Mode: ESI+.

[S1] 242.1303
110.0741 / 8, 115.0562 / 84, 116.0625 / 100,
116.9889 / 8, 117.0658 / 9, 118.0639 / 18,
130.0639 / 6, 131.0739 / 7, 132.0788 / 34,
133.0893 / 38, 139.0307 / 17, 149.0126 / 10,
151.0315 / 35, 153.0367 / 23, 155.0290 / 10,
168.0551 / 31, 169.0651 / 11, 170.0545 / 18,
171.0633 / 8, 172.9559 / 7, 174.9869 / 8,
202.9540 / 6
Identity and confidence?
No confident match or formula. It comes off at 3.8 min.

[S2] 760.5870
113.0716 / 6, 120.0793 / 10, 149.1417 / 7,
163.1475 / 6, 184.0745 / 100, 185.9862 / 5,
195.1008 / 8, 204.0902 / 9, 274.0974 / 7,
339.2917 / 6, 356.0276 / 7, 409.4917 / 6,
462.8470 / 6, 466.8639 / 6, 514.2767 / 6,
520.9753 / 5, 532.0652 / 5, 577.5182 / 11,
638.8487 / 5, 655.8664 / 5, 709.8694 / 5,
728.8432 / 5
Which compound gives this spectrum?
Lipid: PC 34:1 (C42H82NO8P, [M+H]+). Sum composition; the individual chains are not resolved. It comes off at 5.9 min.
Peak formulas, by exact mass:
120.0793: C8H10N+
163.1475: C12H19+
195.1008: C11H15O3+
577.5182: C37H69O4+

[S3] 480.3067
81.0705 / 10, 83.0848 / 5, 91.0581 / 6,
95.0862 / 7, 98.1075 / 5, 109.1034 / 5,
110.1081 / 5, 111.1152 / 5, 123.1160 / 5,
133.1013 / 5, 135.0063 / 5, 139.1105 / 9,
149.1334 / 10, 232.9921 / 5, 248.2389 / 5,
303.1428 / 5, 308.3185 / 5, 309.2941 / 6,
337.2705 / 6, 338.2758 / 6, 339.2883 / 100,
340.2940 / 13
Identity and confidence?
LPE 18:1, C23H46NO7P, [M+H]+; lysophosphatidylethanolamine by its class-specific fragments. It comes off at 6.5 min.
Peak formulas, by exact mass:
81.0705: C6H9+
83.0848: C6H11+
95.0862: C7H11+
111.1152: C8H15+
123.1160: C9H15+
133.1013: C10H13+
139.1105: C9H15O+
149.1334: C11H17+
248.2389: C17H30N+
337.2705: C21H37O3+
339.2883: C21H39O3+

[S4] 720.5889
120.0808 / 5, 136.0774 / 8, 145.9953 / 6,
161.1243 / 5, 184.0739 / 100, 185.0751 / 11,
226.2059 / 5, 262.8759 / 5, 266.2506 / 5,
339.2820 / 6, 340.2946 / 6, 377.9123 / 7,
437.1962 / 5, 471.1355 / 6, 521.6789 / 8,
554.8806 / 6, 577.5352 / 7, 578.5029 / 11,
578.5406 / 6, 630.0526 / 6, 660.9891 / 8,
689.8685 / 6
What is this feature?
[M+H]+ of PC O-32:0, C40H82NO7P (rule-based lipid annotation). It comes off at 6.4 min.
Peak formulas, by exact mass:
120.0808: C8H10N+
577.5352: C34H74O4P+

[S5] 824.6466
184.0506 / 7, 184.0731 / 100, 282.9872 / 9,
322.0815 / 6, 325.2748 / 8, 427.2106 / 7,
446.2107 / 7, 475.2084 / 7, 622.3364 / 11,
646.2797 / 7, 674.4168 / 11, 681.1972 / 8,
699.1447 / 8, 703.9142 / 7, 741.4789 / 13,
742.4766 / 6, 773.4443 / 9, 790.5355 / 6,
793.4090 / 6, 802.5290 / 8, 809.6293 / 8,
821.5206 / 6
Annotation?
ether phosphatidylcholine; PC O-40:4; C48H90NO7P; [M+H]+. It comes off at 6.7 min.
Peak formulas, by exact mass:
325.2748: C20H37O3+

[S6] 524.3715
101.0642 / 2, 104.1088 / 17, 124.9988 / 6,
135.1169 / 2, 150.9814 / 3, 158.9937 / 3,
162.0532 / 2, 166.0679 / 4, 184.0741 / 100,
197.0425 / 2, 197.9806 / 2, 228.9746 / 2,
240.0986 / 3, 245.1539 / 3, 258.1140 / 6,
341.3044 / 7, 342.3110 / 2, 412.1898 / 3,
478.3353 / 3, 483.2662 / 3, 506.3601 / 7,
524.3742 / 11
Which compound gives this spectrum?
Level 3: C26H54NO7P | [M+H]+ | LPC 18:0 or isomer. Branching and the place of the chain on the backbone are not determined. It comes off at 7.4 min.
Peak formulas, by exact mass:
124.9988: C2H6O4P+
341.3044: C21H41O3+
506.3601: C26H53NO6P+ (loss of H2O)
524.3742: precursor

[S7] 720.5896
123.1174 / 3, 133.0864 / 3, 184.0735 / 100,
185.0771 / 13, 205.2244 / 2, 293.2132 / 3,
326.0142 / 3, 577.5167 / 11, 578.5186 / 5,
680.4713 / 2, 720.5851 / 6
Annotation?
Level 3: PC O-32:0 | C40H82NO7P | [M+H]+. It comes off at 7.3 min.
Peak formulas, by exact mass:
577.5167: C37H69O4+
720.5851: precursor

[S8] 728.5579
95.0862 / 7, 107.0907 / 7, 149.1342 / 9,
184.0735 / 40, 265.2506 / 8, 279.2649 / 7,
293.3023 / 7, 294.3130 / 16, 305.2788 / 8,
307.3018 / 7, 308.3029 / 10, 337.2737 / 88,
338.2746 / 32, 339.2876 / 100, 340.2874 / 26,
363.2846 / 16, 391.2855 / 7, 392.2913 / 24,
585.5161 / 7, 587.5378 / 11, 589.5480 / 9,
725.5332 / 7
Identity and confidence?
Composition C41H79NO7P+; not identified further. Estimated probability 0.98. It comes off at 7.5 min.
Peak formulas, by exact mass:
95.0862: C7H11+
265.2506: C18H33O+
279.2649: C19H35O+
294.3130: C20H40N+
337.2737: C21H37O3+
339.2876: C21H39O3+
587.5378: C39H71O3+

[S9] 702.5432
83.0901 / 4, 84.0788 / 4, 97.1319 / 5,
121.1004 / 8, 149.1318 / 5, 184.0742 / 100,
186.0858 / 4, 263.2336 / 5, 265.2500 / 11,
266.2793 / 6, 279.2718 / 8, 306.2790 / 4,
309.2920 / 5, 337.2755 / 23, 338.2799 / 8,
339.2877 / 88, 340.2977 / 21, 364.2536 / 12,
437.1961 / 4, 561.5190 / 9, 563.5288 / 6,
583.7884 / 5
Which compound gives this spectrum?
Composition C39H77NO7P+; not identified further. Estimated probability 0.96. It comes off at 6.7 min.
Peak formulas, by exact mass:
121.1004: C9H13+
149.1318: C11H17+
265.2500: C18H33O+
306.2790: C20H36NO+
339.2877: C21H39O3+
340.2977: C24H38N+
561.5190: C37H69O3+

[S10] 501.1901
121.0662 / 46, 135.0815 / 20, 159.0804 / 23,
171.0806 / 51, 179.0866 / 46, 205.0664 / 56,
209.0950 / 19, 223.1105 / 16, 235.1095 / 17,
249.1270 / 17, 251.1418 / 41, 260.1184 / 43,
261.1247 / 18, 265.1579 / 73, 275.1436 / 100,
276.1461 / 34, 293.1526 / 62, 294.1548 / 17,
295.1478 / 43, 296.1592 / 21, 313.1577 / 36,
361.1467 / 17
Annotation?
[M+H]+, C25H31F3O5S, C1(O)CC2(C)C(CC(C)C2(OC(=O)CC)C(=O)SCF)C2CC(F)C3=CC(=O)C=CC3(C)C12F, Fluticasone propionate [level 2]. It comes off at 6.5 min.
Peak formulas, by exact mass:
121.0662: C5H10FO2+
235.1095: C17H15O+

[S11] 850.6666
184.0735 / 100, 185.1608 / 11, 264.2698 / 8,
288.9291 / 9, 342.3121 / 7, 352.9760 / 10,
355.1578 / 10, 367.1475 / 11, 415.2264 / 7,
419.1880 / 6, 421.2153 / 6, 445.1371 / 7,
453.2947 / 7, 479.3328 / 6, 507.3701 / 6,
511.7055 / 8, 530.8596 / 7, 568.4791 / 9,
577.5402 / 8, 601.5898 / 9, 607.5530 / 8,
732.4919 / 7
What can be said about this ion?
[M+H]+ of PC O-42:5, C50H92NO7P (rule-based lipid annotation). Only the total of carbons and double bonds is known. It comes off at 7.2 min.
Peak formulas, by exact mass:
264.2698: C18H34N+
568.4791: C34H67NO3P+
601.5898: C41H77O2+

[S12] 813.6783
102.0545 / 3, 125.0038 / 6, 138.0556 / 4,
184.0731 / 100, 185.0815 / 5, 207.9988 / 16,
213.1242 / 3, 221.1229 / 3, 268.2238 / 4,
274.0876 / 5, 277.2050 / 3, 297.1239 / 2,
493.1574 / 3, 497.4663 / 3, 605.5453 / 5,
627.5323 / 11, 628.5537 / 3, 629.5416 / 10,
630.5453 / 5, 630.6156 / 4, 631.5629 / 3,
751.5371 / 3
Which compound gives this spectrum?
[M+H]+ of SM 42:2;O2, C47H93N2O6P (rule-based lipid annotation). It comes off at 6.6 min.
Peak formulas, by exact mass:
138.0556: C7H8NO2+
207.9988: C5H7NO6P+

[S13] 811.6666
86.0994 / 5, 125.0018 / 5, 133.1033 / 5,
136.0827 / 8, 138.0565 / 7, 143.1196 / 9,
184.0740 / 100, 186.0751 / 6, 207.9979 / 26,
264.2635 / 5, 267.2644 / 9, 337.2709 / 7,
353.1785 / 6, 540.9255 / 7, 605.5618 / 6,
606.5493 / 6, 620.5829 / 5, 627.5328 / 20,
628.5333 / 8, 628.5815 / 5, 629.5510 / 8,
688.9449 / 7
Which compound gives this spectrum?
Lipid: SM 42:3;O2 (C47H91N2O6P, [M+H]+). It comes off at 6.3 min.

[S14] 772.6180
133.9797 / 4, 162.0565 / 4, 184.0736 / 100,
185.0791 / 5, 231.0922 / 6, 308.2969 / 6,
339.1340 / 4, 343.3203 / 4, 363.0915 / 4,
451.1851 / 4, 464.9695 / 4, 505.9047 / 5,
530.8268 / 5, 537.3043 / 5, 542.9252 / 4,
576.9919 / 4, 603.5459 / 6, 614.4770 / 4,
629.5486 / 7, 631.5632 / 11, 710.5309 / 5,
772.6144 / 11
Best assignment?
[M+H]+ of PC O-36:2, C44H86NO7P (rule-based lipid annotation). It comes off at 6.3 min.
Peak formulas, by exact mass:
629.5486: C41H73O4+
631.5632: C41H75O4+
772.6144: precursor

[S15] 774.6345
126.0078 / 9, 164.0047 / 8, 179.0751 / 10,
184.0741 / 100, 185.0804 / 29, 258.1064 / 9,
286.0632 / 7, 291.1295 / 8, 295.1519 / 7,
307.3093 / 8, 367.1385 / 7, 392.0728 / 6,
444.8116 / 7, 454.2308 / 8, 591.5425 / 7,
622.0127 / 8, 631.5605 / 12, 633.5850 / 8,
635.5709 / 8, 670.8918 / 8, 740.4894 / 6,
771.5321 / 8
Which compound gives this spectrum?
[M+H]+ of PC O-36:1, C44H88NO7P (rule-based lipid annotation). It comes off at 6.2 min.
Peak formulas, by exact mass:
591.5425: C35H76O4P+
633.5850: C41H77O4+
635.5709: C37H80O5P+

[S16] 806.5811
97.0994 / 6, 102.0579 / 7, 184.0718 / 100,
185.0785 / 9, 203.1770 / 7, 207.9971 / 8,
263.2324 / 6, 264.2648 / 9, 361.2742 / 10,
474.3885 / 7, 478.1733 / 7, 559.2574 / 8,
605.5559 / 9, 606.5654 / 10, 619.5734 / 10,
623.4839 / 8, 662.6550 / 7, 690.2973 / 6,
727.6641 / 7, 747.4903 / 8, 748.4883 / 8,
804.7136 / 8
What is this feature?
Unassigned. It comes off at 7.2 min.

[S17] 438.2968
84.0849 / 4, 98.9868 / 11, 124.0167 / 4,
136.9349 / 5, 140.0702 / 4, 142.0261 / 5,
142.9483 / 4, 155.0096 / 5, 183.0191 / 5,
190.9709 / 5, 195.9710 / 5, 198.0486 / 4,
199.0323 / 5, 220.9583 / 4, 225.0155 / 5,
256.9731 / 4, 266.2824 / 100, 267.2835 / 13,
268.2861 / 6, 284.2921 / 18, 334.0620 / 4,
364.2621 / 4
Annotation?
C21H45NO6P+; most likely C21H44NO6P as [M+H]+. No structure assigned. Likely class: Glycerophospholipids. Estimated probability 0.93. It comes off at 6.9 min.
Peak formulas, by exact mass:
142.0261: C2H9NO4P+
155.0096: C3H8O5P+
183.0191: C8H8O3P+
266.2824: C18H36N+
284.2921: C18H38NO+

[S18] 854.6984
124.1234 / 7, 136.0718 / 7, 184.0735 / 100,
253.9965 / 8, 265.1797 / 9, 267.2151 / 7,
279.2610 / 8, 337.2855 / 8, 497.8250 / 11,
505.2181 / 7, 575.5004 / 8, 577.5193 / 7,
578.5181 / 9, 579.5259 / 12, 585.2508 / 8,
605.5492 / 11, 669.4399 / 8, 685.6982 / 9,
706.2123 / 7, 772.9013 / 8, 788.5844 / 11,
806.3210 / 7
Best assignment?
[M+H]+ of PC O-42:3, C50H96NO7P (rule-based lipid annotation). It comes off at 7.1 min.
Peak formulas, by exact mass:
265.1797: C16H25O3+
575.5004: C37H67O4+
577.5193: C37H69O4+
605.5492: C39H73O4+

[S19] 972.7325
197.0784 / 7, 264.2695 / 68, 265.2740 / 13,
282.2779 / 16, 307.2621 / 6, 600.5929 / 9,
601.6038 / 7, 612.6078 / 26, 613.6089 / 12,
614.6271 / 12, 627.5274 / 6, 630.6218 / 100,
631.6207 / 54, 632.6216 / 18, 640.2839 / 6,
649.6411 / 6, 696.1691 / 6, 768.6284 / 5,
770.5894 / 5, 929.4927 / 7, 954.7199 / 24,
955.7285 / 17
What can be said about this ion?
C54H102NO13+; most likely C54H101NO13 as [M+H]+. No structure assigned. Estimated probability 0.94. It comes off at 7.5 min.
Peak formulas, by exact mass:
264.2695: C18H34N+
282.2779: C18H36NO+
307.2621: C20H35O2+
600.5929: C37H78NO4+
612.6078: C42H78NO+
614.6271: C42H80NO+
630.6218: C42H80NO2+
768.6284: C45H86NO8+
954.7199: C54H100NO12+ (loss of H2O)

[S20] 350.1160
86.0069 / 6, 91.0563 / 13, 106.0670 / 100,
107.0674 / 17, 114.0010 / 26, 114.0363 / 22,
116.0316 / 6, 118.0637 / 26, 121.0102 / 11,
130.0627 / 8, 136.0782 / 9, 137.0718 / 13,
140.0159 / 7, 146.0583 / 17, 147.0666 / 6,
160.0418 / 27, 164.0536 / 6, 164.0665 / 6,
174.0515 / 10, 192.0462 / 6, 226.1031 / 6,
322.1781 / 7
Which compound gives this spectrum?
Ampicillin, CC1(C)SC2C(NC(=O)C(N)c3ccccc3)C(=O)N2C1C(=O)O or a close isomer (C16H19N3O4S, [M+H]+). Estimated probability 0.93. It comes off at 3.1 min.
Possible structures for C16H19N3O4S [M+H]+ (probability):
0.93 Ampicillin, CC1(C)SC2C(NC(=O)C(N)c3ccccc3)C(=O)N2C1C(=O)O
0.07 none of these
Peak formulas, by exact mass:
86.0069: C3H4NS+
91.0563: C4H11S+
106.0670: C4H12NS+
114.0010: C4H4NOS+
114.0363: C5H8NS+
118.0637: C8H8N+
121.0102: C7H5S+
136.0782: C5H14NOS+
137.0718: C7H9N2O+
140.0159: C6H6NOS+
146.0583: C9H8NO+
160.0418: C6H10NO2S+
164.0536: C9H10NS+
164.0665: C4H10N3O4+
174.0515: C5H8N3O4+
192.0462: C10H10NOS+

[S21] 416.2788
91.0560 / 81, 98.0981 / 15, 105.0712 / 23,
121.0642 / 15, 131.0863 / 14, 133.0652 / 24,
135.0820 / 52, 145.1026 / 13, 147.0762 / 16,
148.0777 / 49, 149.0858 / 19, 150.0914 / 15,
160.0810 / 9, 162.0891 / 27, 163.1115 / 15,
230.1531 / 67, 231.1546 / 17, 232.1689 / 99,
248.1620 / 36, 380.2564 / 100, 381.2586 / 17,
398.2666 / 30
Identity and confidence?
C25H37NO4, seen as [M+H]+. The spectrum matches Salmeterol, OCc1cc(C(O)CNCCCCCCOCCCCc2ccccc2)ccc1O (MSI level 2). It comes off at 5.1 min.
Peak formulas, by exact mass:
121.0642: C8H9O+
131.0863: C10H11+
133.0652: C9H9O+
150.0914: C9H12NO+
163.1115: C11H15O+
230.1531: C15H20NO+
232.1689: C15H22NO+
248.1620: C15H22NO2+
380.2564: C25H34NO2+ (loss of 2 H2O)

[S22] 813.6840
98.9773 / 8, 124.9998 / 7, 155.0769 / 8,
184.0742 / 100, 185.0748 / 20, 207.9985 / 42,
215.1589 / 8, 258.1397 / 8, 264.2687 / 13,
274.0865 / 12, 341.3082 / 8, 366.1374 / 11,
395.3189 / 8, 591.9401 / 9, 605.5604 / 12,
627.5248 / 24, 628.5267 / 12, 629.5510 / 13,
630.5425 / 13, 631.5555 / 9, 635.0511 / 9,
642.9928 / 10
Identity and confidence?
SM 42:2;O2, C47H93N2O6P, [M+H]+; sphingomyelin by its class-specific fragments. It comes off at 6.2 min.
Peak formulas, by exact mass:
124.9998: C2H6O4P+
207.9985: C5H7NO6P+
264.2687: C18H34N+

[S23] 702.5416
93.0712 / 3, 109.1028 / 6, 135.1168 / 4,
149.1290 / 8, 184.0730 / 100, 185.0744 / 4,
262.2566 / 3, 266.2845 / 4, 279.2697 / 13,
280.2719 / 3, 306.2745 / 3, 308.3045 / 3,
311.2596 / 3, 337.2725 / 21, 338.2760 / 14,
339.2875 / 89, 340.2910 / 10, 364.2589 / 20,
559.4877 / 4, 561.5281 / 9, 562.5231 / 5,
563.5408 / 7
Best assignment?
Composition C39H77NO7P+; not identified further. Likely class: Glycerophospholipids. Estimated probability 1.00. It comes off at 7.2 min.
Peak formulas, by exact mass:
135.1168: C10H15+
266.2845: C18H36N+
279.2697: C19H35O+
337.2725: C21H37O3+
339.2875: C21H39O3+
364.2589: C18H39NO4P+
563.5408: C37H71O3+

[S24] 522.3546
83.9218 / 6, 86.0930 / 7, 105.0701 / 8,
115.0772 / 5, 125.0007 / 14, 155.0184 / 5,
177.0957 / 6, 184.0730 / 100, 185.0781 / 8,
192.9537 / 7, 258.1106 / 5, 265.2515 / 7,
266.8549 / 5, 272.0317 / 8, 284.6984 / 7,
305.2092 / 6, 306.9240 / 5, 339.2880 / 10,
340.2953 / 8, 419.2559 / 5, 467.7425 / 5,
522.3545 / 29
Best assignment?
Composition C26H53NO7P+; not identified further. Estimated probability 0.99. It comes off at 6.9 min.
Peak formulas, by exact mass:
105.0701: C8H9+
125.0007: C2H6O4P+
265.2515: C18H33O+
339.2880: C21H39O3+
419.2559: C21H40O6P+
522.3545: precursor

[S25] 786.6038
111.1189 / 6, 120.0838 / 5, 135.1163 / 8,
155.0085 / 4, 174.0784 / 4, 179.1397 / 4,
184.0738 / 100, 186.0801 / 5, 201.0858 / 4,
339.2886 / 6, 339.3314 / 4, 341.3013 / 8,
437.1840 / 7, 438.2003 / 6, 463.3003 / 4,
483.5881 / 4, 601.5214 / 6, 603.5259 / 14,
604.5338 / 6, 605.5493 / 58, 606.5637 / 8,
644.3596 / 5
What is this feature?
Lipid: PC 36:2 (C44H84NO8P, [M+H]+). It comes off at 6.0 min.
Peak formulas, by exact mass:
135.1163: C10H15+
339.2886: C21H39O3+
341.3013: C21H41O3+
601.5214: C39H69O4+
605.5493: C39H73O4+
606.5637: C42H72NO+

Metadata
Organism or sample type: Homo sapiens
Instrument: maXis
Method: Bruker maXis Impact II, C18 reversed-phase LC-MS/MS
Clinical group: cystic fibrosis
Material: sputum
Extract: ethyl acetate and methanol
Dataset: Longitudinal CF Sputum Samples
